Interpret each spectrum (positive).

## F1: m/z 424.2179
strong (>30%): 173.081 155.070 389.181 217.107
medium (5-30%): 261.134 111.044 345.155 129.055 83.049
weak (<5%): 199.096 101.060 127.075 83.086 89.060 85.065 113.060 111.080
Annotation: Ion C18H34NO10+, likely [M+NH4]+ of C18H30O10; structure open. Likely class: Carboxylic acids and derivatives. (p = 1.00). tR 352 s.
Candidates for C18H30O10 [M+NH4]+, with the chance of each: O=C(O)CCCCC(=O)OCCOCCOCCOC(=O)CCCCC(=O)O (0.30) | O=C(CCCCC(=O)OCCOC(=O)CCCCC(=O)OCCO)OCCO (0.05) | O=C(O)CCCCC(=O)OCCOCCOC(=O)CCCCC(=O)OCCO (in silico) (0.03) | other (0.62)
Peak assignments: 389.181: C18H29O9+ | 345.155: C16H25O8+ | 261.134: C12H21O6+ | 217.107: C10H17O5+ | 199.096: C10H15O4+ | 173.081: C8H13O4+ | 155.070: C8H11O3+ | 129.055: C6H9O3+ | 111.044: C6H7O2+ | 101.060: C5H9O2+ | 83.049: C5H7O+

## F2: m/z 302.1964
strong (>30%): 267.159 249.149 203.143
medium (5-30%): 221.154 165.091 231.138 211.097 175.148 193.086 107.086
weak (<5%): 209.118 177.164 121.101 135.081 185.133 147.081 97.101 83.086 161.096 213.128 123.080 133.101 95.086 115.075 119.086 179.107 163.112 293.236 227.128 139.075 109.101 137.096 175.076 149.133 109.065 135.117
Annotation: Ion formula C15H28NO5+; adduct and structure open. (p = 1.00). tR 347 s.
Peak assignments: 267.159: C15H23O4+ | 249.149: C15H21O3+ | 231.138: C15H19O2+ | 221.154: C14H21O2+ | 209.118: C12H17O3+ | 203.143: C14H19O+ | 177.164: C13H21+ | 175.148: C13H19+ | 165.091: C10H13O2+ | 107.086: C8H11+

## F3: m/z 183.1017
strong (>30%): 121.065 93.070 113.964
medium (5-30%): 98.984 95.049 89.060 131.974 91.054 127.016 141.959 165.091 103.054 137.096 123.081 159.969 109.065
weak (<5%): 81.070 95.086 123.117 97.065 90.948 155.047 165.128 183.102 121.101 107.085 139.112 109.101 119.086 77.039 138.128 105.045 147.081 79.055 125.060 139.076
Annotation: Ion C10H15O3+, likely [M+H]+ of C10H14O3; structure open. (p = 0.90). tR 338 s.
Candidates for C10H14O3 [M+H]+, with the chance of each: 2-(2-phenoxyethoxy)ethanol, OCCOCCOc1ccccc1 (0.10) | other (0.90)
Peak assignments: 183.102: precursor | 165.091: C10H13O2+ | 137.096: C9H13O+ | 123.081: C8H11O+ | 121.065: C8H9O+ | 109.065: C7H9O+ | 103.054: C8H7+ | 95.086: C7H11+ | 95.049: C6H7O+ | 93.070: C7H9+ | 91.054: C7H7+ | 89.060: C4H9O2+ | 81.070: C6H9+

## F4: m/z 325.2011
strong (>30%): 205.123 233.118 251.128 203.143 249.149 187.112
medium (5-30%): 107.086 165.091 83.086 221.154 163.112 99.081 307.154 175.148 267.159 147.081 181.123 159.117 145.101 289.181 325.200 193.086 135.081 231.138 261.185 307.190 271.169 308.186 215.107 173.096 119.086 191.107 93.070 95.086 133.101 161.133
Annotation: Ion formula C18H29O5+; adduct and structure open. (p = 0.99). tR 348 s.
Peak assignments: 325.200: precursor | 307.190: C18H27O4+ | 289.181: C18H25O3+ | 271.169: C18H23O2+ | 267.159: C15H23O4+ | 261.185: C17H25O2+ | 251.128: C14H19O4+ | 249.149: C15H21O3+ | 231.138: C15H19O2+ | 221.154: C14H21O2+ | 205.123: C13H17O2+ | 203.143: C14H19O+ | 193.086: C11H13O3+ | 191.107: C12H15O2+ | 181.123: C11H17O2+ | 175.148: C13H19+ | 173.096: C12H13O+ | 165.091: C10H13O2+ | 163.112: C11H15O+ | 161.133: C12H17+ | 159.117: C12H15+ | 147.081: C10H11O+ | 145.101: C11H13+ | 135.081: C9H11O+ | 133.101: C10H13+ | 119.086: C9H11+ | 107.086: C8H11+ | 99.081: C6H11O+ | 95.086: C7H11+ | 93.070: C7H9+ | 83.086: C6H11+

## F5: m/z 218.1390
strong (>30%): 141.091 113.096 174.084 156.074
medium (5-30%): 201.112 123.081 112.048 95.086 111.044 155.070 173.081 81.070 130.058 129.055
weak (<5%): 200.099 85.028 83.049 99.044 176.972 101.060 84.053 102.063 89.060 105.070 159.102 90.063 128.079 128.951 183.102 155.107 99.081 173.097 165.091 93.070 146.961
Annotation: Ion C10H20NO4+, likely [M+NH4]+ of C10H16O4; structure open. (p = 0.99). tR 369 s.
Peak assignments: 201.112: C10H17O4+ | 173.081: C8H13O4+ | 155.070: C8H11O3+ | 141.091: C8H13O2+ | 129.055: C6H9O3+ | 123.081: C8H11O+ | 113.096: C7H13O+ | 111.044: C6H7O2+ | 99.044: C5H7O2+ | 95.086: C7H11+ | 85.028: C4H5O2+ | 83.049: C5H7O+ | 81.070: C6H9+

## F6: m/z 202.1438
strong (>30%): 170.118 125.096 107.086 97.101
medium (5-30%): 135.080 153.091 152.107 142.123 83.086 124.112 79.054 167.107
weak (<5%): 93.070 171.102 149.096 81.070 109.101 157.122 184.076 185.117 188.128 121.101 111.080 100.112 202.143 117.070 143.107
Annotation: Ion formula C10H20NO3+; adduct and structure open. Likely class: Fatty Acyls. (p = 1.00). tR 341 s.
Peak assignments: 202.143: precursor | 170.118: C9H16NO2+ | 167.107: C10H15O2+ | 153.091: C9H13O2+ | 152.107: C9H14NO+ | 142.123: C8H16NO+ | 135.080: C9H11O+ | 125.096: C8H13O+ | 124.112: C8H14N+ | 107.086: C8H11+ | 97.101: C7H13+ | 93.070: C7H9+ | 83.086: C6H11+ | 79.054: C6H7+

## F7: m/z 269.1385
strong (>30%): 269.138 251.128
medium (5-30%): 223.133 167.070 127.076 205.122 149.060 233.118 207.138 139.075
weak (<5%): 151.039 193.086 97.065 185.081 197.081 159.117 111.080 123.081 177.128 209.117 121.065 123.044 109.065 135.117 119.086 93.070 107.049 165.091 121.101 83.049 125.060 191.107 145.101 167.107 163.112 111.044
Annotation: Ion formula C14H21O5+; adduct and structure open. (p = 1.00). tR 341 s.
Peak assignments: 269.138: precursor | 251.128: C14H19O4+ | 233.118: C14H17O3+ | 223.133: C13H19O3+ | 209.117: C12H17O3+ | 207.138: C13H19O2+ | 205.122: C13H17O2+ | 197.081: C10H13O4+ | 193.086: C11H13O3+ | 185.081: C9H13O4+ | 177.128: C12H17O+ | 167.070: C9H11O3+ | 159.117: C12H15+ | 151.039: C8H7O3+ | 149.060: C9H9O2+ | 139.075: C8H11O2+ | 127.076: C7H11O2+ | 123.081: C8H11O+ | 121.065: C8H9O+ | 111.080: C7H11O+ | 97.065: C6H9O+

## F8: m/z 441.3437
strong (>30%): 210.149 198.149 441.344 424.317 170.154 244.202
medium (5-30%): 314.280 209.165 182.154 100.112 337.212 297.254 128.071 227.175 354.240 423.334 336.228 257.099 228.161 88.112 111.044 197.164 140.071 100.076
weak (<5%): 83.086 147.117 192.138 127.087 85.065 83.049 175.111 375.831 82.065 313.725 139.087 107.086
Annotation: Ion C23H45N4O4+, likely [M+H]+ of C23H44N4O4; structure open. (p = 0.98). tR 354 s.
Peak assignments: 441.344: precursor | 424.317: C23H42N3O4+ | 423.334: C23H43N4O3+ | 354.240: C18H32N3O4+ | 336.228: C20H32O4+• | 314.280: C17H36N3O2+ | 297.254: C17H33N2O2+ | 244.202: C12H26N3O2+ | 228.161: C12H22NO3+ | 227.175: C12H23N2O2+ | 210.149: C12H20NO2+ | 209.165: C12H21N2O+ | 198.149: C11H20NO2+ | 197.164: C11H21N2O+ | 182.154: C11H20NO+ | 170.154: C10H20NO+ | 140.071: C7H10NO2+ | 128.071: C6H10NO2+ | 111.044: C6H7O2+ | 100.112: C6H14N+ | 100.076: C5H10NO+ | 88.112: C5H14N+

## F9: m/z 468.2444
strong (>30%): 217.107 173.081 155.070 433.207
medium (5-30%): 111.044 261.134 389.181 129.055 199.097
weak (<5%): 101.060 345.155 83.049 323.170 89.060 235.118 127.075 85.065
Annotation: Ion C20H38NO11+, likely [M+NH4]+ of C20H34O11; structure open. Likely class: Carboxylic acids and derivatives. (p = 0.97). tR 364 s.
Candidates for C20H34O11 [M+NH4]+, with the chance of each: O=C(O)CCCCC(=O)OCCOCCOCCOCCOC(=O)CCCCC(=O)O (0.07) | O=C(CCCCC(=O)OCCOCCOC(=O)CCCCC(=O)OCCO)OCCO (in silico) (0.05) | other (0.88)
Peak assignments: 433.207: C20H33O10+ | 389.181: C18H29O9+ | 261.134: C12H21O6+ | 217.107: C10H17O5+ | 199.097: C10H15O4+ | 173.081: C8H13O4+ | 155.070: C8H11O3+ | 129.055: C6H9O3+ | 111.044: C6H7O2+ | 101.060: C5H9O2+ | 83.049: C5H7O+

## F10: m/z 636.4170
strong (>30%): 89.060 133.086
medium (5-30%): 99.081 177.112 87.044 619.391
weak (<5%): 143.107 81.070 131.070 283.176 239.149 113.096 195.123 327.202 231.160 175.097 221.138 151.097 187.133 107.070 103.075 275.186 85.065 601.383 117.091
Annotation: Ion C28H62NO14+, likely [M+NH4]+ of C28H58O14; structure open. (p = 0.99). tR 332 s.
Peak assignments: 619.391: C28H59O14+ | 177.112: C8H17O4+ | 143.107: C8H15O2+ | 133.086: C6H13O3+ | 131.070: C6H11O3+ | 99.081: C6H11O+ | 89.060: C4H9O2+ | 87.044: C4H7O2+ | 81.070: C6H9+

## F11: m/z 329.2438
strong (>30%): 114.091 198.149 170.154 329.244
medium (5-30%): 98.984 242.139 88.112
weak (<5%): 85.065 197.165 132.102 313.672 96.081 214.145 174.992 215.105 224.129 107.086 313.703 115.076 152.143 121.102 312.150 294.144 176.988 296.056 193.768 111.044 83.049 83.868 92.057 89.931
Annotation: Ion C17H33N2O4+, likely [M+H]+ of C17H32N2O4; structure open. Likely class: Fatty Acyls. (p = 0.98). tR 372 s.
Candidates for C17H32N2O4 [M+H]+, with the chance of each: CCCCCNC(=O)CCCCC(=O)NCCCCCC(=O)O (in silico) (0.21) | other (0.79)
Peak assignments: 329.244: precursor | 242.139: C12H20NO4+ | 198.149: C11H20NO2+ | 170.154: C10H20NO+ | 114.091: C6H12NO+ | 88.112: C5H14N+ | 85.065: C5H9O+

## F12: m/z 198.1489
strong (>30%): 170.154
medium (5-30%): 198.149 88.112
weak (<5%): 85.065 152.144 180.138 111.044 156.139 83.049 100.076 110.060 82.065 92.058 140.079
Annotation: Ion formula C11H20NO2+; adduct and structure open. (p = 1.00). tR 348 s.
Peak assignments: 198.149: precursor | 170.154: C10H20NO+ | 152.144: C10H18N+ | 88.112: C5H14N+ | 85.065: C5H9O+

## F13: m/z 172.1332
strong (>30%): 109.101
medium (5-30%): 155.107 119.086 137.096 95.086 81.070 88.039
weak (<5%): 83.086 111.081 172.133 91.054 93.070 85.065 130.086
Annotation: Ion C9H18NO2+, likely [M+NH4]+ of C9H14O2; structure open. (p = 0.83). tR 353 s.
Peak assignments: 172.133: precursor | 155.107: C9H15O2+ | 137.096: C9H13O+ | 119.086: C9H11+ | 111.081: C7H11O+ | 109.101: C8H13+ | 95.086: C7H11+ | 83.086: C6H11+ | 81.070: C6H9+

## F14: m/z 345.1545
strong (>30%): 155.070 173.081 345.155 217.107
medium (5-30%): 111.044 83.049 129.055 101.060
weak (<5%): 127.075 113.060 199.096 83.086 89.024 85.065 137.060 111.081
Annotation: Ion formula C16H25O8+; adduct and structure open. (p = 0.92). tR 344 s.
Peak assignments: 345.155: precursor | 217.107: C10H17O5+ | 173.081: C8H13O4+ | 155.070: C8H11O3+ | 129.055: C6H9O3+ | 127.075: C7H11O2+ | 111.044: C6H7O2+ | 101.060: C5H9O2+ | 83.049: C5H7O+

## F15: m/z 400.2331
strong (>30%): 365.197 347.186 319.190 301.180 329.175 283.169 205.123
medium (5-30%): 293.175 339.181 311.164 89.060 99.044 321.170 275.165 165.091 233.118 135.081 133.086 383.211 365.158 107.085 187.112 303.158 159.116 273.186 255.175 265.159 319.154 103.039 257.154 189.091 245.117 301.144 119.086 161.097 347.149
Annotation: Ion C20H34NO7+, likely [M+NH4]+ of C20H30O7; structure open. (p = 0.97). tR 364 s.
Peak assignments: 365.197: C20H29O6+ | 347.186: C20H27O5+ | 339.181: C18H27O6+ | 329.175: C20H25O4+ | 321.170: C18H25O5+ | 319.190: C19H27O4+ | 319.154: C18H23O5+ | 311.164: C20H23O3+ | 301.180: C19H25O3+ | 301.144: C18H21O4+ | 293.175: C17H25O4+ | 283.169: C19H23O2+ | 275.165: C17H23O3+ | 273.186: C18H25O2+ | 265.159: C19H21O+ | 257.154: C17H21O2+ | 255.175: C18H23O+ | 205.123: C13H17O2+ | 189.091: C12H13O2+ | 187.112: C13H15O+ | 165.091: C10H13O2+ | 161.097: C11H13O+ | 159.116: C12H15+ | 135.081: C9H11O+ | 133.086: C6H13O3+ | 119.086: C9H11+ | 107.085: C8H11+ | 103.039: C4H7O3+ | 99.044: C5H7O2+ | 89.060: C4H9O2+

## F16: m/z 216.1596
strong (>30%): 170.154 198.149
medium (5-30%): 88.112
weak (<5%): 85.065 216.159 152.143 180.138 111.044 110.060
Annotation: Ion C11H22NO3+, likely [M+H]+ of C11H21NO3; structure open. Likely class: Fatty Acyls. (p = 1.00). tR 347 s.
Candidates for C11H21NO3 [M+H]+, with the chance of each: 6-oxo-6-(pentylamino)hexanoic acid, CCCCCNC(=O)CCCCC(=O)O (0.39) | 6-(3-methylbutylamino)-6-oxohexanoic acid, CC(C)CCNC(=O)CCCCC(=O)O (0.19) | 6-(2-methylbutylamino)-6-oxohexanoic acid, CCC(C)CNC(=O)CCCCC(=O)O (0.09) | other (0.33)
Peak assignments: 216.159: precursor | 198.149: C11H20NO2+ | 170.154: C10H20NO+ | 88.112: C5H14N+ | 85.065: C5H9O+

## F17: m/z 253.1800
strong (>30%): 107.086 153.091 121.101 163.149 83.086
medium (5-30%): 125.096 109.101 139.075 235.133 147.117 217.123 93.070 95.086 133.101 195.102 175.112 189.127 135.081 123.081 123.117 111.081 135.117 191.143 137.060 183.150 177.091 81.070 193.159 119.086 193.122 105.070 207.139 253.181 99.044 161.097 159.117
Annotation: Ion formula C15H25O3+; adduct and structure open. (p = 1.00). tR 335 s.
Peak assignments: 253.181: precursor | 207.139: C13H19O2+ | 195.102: C11H15O3+ | 193.159: C13H21O+ | 193.122: C12H17O2+ | 191.143: C13H19O+ | 189.127: C13H17O+ | 175.112: C12H15O+ | 163.149: C12H19+ | 159.117: C12H15+ | 153.091: C9H13O2+ | 147.117: C11H15+ | 139.075: C8H11O2+ | 137.060: C8H9O2+ | 135.117: C10H15+ | 135.081: C9H11O+ | 133.101: C10H13+ | 125.096: C8H13O+ | 123.117: C9H15+ | 123.081: C8H11O+ | 121.101: C9H13+ | 119.086: C9H11+ | 111.081: C7H11O+ | 109.101: C8H13+ | 107.086: C8H11+ | 105.070: C8H9+ | 99.044: C5H7O2+ | 95.086: C7H11+ | 93.070: C7H9+ | 83.086: C6H11+ | 81.070: C6H9+

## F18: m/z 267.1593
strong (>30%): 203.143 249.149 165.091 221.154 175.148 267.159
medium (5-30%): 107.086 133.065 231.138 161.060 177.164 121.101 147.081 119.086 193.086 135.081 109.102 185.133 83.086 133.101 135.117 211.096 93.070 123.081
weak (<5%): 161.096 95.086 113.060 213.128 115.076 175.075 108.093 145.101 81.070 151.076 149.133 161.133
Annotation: Ion formula C15H23O4+; adduct and structure open. Likely class: Prenol lipids. (p = 1.00). tR 367 s.
Peak assignments: 267.159: precursor | 249.149: C15H21O3+ | 231.138: C15H19O2+ | 221.154: C14H21O2+ | 213.128: C15H17O+ | 211.096: C11H15O4+ | 203.143: C14H19O+ | 193.086: C11H13O3+ | 185.133: C14H17+ | 177.164: C13H21+ | 175.148: C13H19+ | 165.091: C10H13O2+ | 161.096: C11H13O+ | 147.081: C10H11O+ | 135.117: C10H15+ | 135.081: C9H11O+ | 133.101: C10H13+ | 133.065: C9H9O+ | 123.081: C8H11O+ | 121.101: C9H13+ | 119.086: C9H11+ | 115.076: C6H11O2+ | 113.060: C6H9O2+ | 109.102: C8H13+ | 107.086: C8H11+ | 95.086: C7H11+ | 93.070: C7H9+ | 83.086: C6H11+

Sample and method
Source given for the study: environmental samples
Instrument: Q Exactive
Material: reef water dissolved organic matter
Setting: coral reef
Dataset: Moorea2021 Diel PearlJam Recharge
